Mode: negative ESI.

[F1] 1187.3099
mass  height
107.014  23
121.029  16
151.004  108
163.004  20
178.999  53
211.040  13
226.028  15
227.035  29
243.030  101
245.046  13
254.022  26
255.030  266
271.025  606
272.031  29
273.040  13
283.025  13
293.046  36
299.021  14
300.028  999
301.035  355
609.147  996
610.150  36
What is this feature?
Fragments: 301.035 C15H9O7-, 243.030 C13H7O5-. Ion formula C54H59O30-; adduct and structure open. (p = 0.96). CE 27.5.

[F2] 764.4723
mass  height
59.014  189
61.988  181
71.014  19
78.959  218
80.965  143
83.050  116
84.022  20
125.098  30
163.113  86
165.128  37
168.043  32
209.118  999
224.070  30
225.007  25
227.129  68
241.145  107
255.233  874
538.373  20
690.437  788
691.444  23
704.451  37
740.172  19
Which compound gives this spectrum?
Ion formula C38H71NO12P-; adduct and structure open. (p = 0.90). CE 27.5.

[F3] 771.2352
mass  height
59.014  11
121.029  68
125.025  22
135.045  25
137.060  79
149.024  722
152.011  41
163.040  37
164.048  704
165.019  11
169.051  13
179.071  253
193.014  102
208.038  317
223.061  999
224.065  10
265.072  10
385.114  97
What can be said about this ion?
Assigned ions: 385.114 C17H21O10-, 223.061 C11H11O5-, 193.014 C9H5O5-, 179.071 C10H11O3-, 149.024 C8H5O3-, 137.060 C8H9O2-. Ion formula C34H43O20-; adduct and structure open. (p = 1.00). CE 27.5.
Possible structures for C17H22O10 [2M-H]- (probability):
Sinapic acid O-glucoside, COc1cc(C=CC(=O)O)cc(OC)c1OC1OC(CO)C(O)C(O)C1O 10%
Sinapoylhexoside, COc1cc(C=CC(=O)OC2OC(CO)C(O)C(O)C2O)cc(OC)c1O 4%
other 86%

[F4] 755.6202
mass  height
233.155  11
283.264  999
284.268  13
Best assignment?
Ion formula C48H83O6-; adduct and structure open. (p = 0.90). CE 27.5.

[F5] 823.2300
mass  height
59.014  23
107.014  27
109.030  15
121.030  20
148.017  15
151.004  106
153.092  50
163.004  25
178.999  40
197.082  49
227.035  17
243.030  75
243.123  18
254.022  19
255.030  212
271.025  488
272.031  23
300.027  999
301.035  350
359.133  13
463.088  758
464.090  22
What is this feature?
Ion C37H43O21-, likely [M-H]- of C37H44O21; structure open. (p = 0.96). CE 27.5.

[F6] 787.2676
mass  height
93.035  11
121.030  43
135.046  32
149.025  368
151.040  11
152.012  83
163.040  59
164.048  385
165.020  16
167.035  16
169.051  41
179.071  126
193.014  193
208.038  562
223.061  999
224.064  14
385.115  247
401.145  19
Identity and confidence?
Ion formula C35H47O20-; adduct and structure open. (p = 0.94). CE 27.5.

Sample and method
Species named by the depositors: Illicium henryi
MS platform: Q Exactive
Dataset: Reference metabolome of Illicium henryi, several tissues, redundant spectra removed
